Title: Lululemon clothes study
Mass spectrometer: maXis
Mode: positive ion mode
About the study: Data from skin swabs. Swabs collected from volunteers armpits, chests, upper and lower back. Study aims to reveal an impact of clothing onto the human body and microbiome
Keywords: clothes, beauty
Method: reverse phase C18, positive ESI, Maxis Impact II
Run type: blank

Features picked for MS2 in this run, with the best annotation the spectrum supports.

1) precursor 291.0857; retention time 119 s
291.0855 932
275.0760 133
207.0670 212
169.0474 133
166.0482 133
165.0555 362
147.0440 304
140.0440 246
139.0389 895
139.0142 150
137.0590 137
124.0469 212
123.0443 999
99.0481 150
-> Formula C15H14O6, ion [M+H]+. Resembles epicatechin (Oc1cc(O)c2c(c1)OC(c1ccc(O)c(O)c1)C(O)C2) but not peak for peak; possibly an isomer. The isomer 3`,4,4`,5,7-Pentahydroxyflavan (Oc1cc(O)c2c(c1)OC(c1ccc(O)c(O)c1)CC2O) fits about as well. (Phenylpropanoids and polyketides > Flavonoids).
Fragment ions: 291.0855 = C15H15O6+ precursor | 207.0670 = C11H11O4+ (C4H4O2 lost) | 165.0555 = C9H9O3+ (C6H6O3 lost) | 147.0440 = C9H7O2+ (C6H8O4 lost) | 139.0389 = C7H7O3+ (C8H8O3 lost) | 123.0443 = C7H7O2+ (C8H8O4 lost)

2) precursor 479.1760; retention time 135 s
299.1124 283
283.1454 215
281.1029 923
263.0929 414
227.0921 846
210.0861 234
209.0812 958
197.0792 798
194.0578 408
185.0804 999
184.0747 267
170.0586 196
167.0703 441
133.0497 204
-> [M+H]+ of C20H30O13. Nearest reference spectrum Kelampayoside A, COc1cc(OC2OC(COC3OCC(O)(CO)C3O)C(O)C(O)C2O)cc(OC)c1OC; the fit is partial, so an isomer is as likely. The spectrum does not separate it from 2-[(3,4,5-trihydroxyoxan-2-yl)oxymethyl]-6-(3,4,5-trimethoxyphenoxy)oxane-3,4,5-triol (COc1cc(OC2OC(COC3OCC(O)C(O)C3O)C(O)C(O)C2O)cc(OC)c1OC). Compound class: Organic oxygen compounds > Organooxygen compounds.
Fragment ions: 299.1124 = C14H19O7+ (C6H12O6 lost) | 281.1029 = C14H17O6+ (C6H14O7 lost) | 263.0929 = C14H15O5+ | 227.0921 = C11H15O5+ | 209.0812 = C11H13O4+ | 197.0792 = C10H13O4+ | 185.0804 = C9H13O4+ | 167.0703 = C9H11O3+ | 133.0497 = C5H9O4+

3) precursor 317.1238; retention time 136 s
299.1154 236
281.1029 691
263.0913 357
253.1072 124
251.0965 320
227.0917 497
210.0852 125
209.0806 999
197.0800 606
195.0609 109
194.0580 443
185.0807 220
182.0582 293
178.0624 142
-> Ion formula C14H21O8+; adduct and structure open. May be an in-source fragment.
Fragment ions: 299.1154 = C14H19O7+ (H2O lost) | 281.1029 = C14H17O6+ (2 H2O lost) | 263.0913 = C14H15O5+ (3 H2O lost) | 253.1072 = C13H17O5+ (CH2O2 + H2O lost) | 227.0917 = C11H15O5+ (C3H6O3 lost) | 209.0806 = C11H13O4+ (C3H8O4 lost) | 197.0800 = C10H13O4+ (C4H8O4 lost) | 185.0807 = C9H13O4+ (C5H8O4 lost)

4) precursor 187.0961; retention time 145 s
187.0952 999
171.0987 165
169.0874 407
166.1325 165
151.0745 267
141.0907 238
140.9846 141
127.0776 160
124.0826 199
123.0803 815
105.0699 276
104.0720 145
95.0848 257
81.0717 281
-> Ion C9H15O4+, likely [M+H]+ of C9H14O4; structure open.
Fragment ions: 187.0952 = C9H15O4+ precursor | 169.0874 = C9H13O3+ (H2O lost) | 151.0745 = C9H11O2+ (2 H2O lost) | 141.0907 = C8H13O2+ (CH2O2 lost) | 123.0803 = C8H11O+ (CH2O2 + H2O lost) | 105.0699 = C8H9+ (CH6O4 lost) | 95.0848 = C7H11+ (C2H4O4 lost) | 81.0717 = C6H9+ (C3H6O4 lost)

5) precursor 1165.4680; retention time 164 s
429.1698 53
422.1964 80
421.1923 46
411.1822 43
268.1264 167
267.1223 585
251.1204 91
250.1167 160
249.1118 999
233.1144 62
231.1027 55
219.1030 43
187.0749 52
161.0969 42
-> Ion formula C56H77O26+; adduct and structure open.
Fragment ions: 429.1698 = C27H25O5+ | 267.1223 = C14H19O5+ | 249.1118 = C14H17O4+ | 231.1027 = C14H15O3+ | 219.1030 = C13H15O3+ | 187.0749 = C12H11O2+ | 161.0969 = C11H13O+
Chance of each structure for C28H38O13 [2M+H]+: Lyoniresinol 9'-glucoside, COc1cc(C2c3c(cc(OC)c(O)c3OC)CC(CO)C2COC2OC(CO)C(O)C(O)C2O)cc(OC)c1O, p=30% | Lyoniresinol 9-glucoside, COc1cc(C2c3c(cc(OC)c(O)c3OC)CC(COC3OC(CO)C(O)C(O)C3O)C2CO)cc(OC)c1O, p=12% | COc1cc(C2c3c(cc(OC)c(OC)c3O)CC(COC3OC(CO)C(O)C(O)C3O)C2CO)cc(O)c1OC, p=3% | not listed, p=55%

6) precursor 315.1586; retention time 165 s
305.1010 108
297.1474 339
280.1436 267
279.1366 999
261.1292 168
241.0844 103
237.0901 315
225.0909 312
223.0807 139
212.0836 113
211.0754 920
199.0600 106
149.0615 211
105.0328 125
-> Best ion formula, uncertain: C19H23O4+.
Fragment ions: 297.1474 = C19H21O3+ (H2O lost) | 279.1366 = C19H19O2+ (2 H2O lost) | 261.1292 = C19H17O+ (3 H2O lost) | 241.0844 = C15H13O3+ (C4H10O lost) | 237.0901 = C16H13O2+ (C3H10O2 lost) | 225.0909 = C15H13O2+ (C4H10O2 lost) | 211.0754 = C14H11O2+ (C5H12O2 lost) | 149.0615 = C9H9O2+ (C10H14O2 lost) | 105.0328 = C7H5O+

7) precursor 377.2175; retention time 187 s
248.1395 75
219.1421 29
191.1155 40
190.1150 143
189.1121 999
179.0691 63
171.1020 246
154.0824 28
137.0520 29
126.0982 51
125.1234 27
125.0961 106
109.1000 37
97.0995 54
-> Ion formula C18H33O8+; adduct and structure open. Likely class: Fatty Acyls.
Fragment ions: 189.1121 = C9H17O4+ (C9H16O4 lost) | 179.0691 = C10H11O3+ (C8H22O5 lost) | 171.1020 = C9H15O3+ | 125.0961 = C8H13O+ | 97.0995 = C7H13+

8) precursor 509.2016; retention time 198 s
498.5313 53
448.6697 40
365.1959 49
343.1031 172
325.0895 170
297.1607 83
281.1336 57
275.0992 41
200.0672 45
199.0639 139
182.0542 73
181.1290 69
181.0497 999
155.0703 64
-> Ion C25H33O11+, likely [M+H]+ of C25H32O11; structure open. Likely class: Tannins.
Fragment ions: 365.1959 = C20H29O6+ (C5H4O5 lost) | 343.1031 = C15H19O9+ (C10H14O2 lost) | 325.0895 = C15H17O8+ (C10H16O3 lost) | 297.1607 = C23H21+ | 281.1336 = C22H17+ | 275.0992 = C8H19O10+ | 181.0497 = C9H9O4+ | 155.0703 = C8H11O3+

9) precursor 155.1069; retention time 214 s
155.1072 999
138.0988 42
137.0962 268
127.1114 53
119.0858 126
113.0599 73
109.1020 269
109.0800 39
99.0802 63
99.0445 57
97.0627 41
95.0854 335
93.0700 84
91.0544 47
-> Ion formula C9H15O2+; adduct and structure open.
Fragment ions: 155.1072 = C9H15O2+ precursor | 137.0962 = C9H13O+ (H2O lost) | 127.1114 = C8H15O+ (CO lost) | 119.0858 = C9H11+ (2 H2O lost) | 113.0599 = C6H9O2+ (C3H6 lost) | 109.1020 = C8H13+ (CH2O2 lost) | 99.0802 = C6H11O+ (C3H4O lost) | 99.0445 = C5H7O2+ (C4H8 lost) | 95.0854 = C7H11+ (C2H4O2 lost) | 93.0700 = C7H9+ (C2H6O2 lost) | 91.0544 = C7H7+ (C2H8O2 lost)

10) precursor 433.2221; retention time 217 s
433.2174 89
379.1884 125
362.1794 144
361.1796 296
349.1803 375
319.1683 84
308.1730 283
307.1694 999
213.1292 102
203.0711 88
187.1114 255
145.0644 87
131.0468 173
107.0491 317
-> Ion C24H33O7+, likely [M+H]+ of C24H32O7; structure open.
Fragment ions: 433.2174 = C24H33O7+ precursor | 379.1884 = C24H27O4+ (3 H2O lost) | 361.1796 = C24H25O3+ (H8O4 lost) | 349.1803 = C23H25O3+ (CH8O4 lost) | 319.1683 = C22H23O2+ (C2H10O5 lost) | 307.1694 = C21H23O2+ (C3H10O5 lost) | 213.1292 = C15H17O+ | 203.0711 = C12H11O3+ | 187.1114 = C13H15O+ | 145.0644 = C10H9O+ | 107.0491 = C7H7O+

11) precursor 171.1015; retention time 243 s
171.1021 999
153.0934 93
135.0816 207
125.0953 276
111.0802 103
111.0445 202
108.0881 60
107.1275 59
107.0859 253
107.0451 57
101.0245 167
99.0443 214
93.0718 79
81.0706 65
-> Ion formula C9H15O3+; adduct and structure open.
Fragment ions: 171.1021 = C9H15O3+ precursor | 135.0816 = C9H11O+ (2 H2O lost) | 125.0953 = C8H13O+ (CH2O2 lost) | 111.0802 = C7H11O+ (C2H4O2 lost) | 111.0445 = C6H7O2+ (C3H8O lost) | 107.0859 = C8H11+ (CH2O2 + H2O lost) | 101.0245 = C4H5O3+ (C5H10 lost) | 99.0443 = C5H7O2+ (C4H8O lost) | 93.0718 = C7H9+ (C2H6O3 lost) | 81.0706 = C6H9+ (C3H6O3 lost)

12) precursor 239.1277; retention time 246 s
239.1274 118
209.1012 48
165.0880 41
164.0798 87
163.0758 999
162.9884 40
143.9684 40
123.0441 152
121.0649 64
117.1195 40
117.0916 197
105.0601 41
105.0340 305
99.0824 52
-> Ion C13H19O4+, likely [M+H]+ of C13H18O4; structure open. Likely class: Benzene and substituted derivatives.
Fragment ions: 239.1274 = C13H19O4+ precursor | 163.0758 = C10H11O2+ (C3H8O2 lost) | 123.0441 = C7H7O2+ (C6H12O2 lost) | 121.0649 = C8H9O+ (C5H10O3 lost) | 117.0916 = C6H13O2+ (C7H6O2 lost) | 105.0340 = C7H5O+ (C6H14O3 lost) | 99.0824 = C6H11O+ (C7H8O3 lost)
Chance of each structure for C13H18O4 [M+H]+: 1-(2-hydroxypropoxy)propan-2-yl benzoate, CC(O)COCC(C)OC(=O)c1ccccc1, p=30% | 3-(3-hydroxypropoxy)propyl benzoate, O=C(OCCCOCCCO)c1ccccc1, p=12% | 2-(2-hydroxypropoxy)propyl benzoate, CC(O)COC(C)COC(=O)c1ccccc1, p=6% | 1-(1-hydroxypropan-2-yloxy)propan-2-yl benzoate, CC(CO)OCC(C)OC(=O)c1ccccc1, p=6% | 2-(1-hydroxypropan-2-yloxy)propyl benzoate, CC(CO)OC(C)COC(=O)c1ccccc1, p=3% | not listed, p=43%

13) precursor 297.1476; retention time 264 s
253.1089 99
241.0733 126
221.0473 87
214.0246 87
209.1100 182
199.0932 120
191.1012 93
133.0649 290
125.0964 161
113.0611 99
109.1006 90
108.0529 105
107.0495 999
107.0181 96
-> Ion formula C19H21O3+; adduct and structure open.
Fragment ions: 133.0649 = C9H9O+ (C10H12O2 lost) | 125.0964 = C8H13O+ (C11H8O2 lost) | 113.0611 = C6H9O2+ (C13H12O lost) | 109.1006 = C8H13+ (C11H8O3 lost) | 107.0495 = C7H7O+ (C12H14O2 lost)

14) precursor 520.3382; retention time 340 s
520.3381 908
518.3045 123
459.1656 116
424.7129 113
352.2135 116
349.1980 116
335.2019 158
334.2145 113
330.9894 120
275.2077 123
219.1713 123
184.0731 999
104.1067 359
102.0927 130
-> LPC 18:2, C26H50NO7P, [M+H]+; lysophosphatidylcholine by its class-specific fragments.
Fragment ions: 520.3381 = C26H51NO7P+ precursor | 335.2019 = C16H32O5P+ (C10H19NO2 lost) | 334.2145 = C16H33NO4P+ (C10H18O3 lost) | 184.0731 = C5H15NO4P+ | 104.1067 = C5H14NO+ | 102.0927 = C5H12NO+
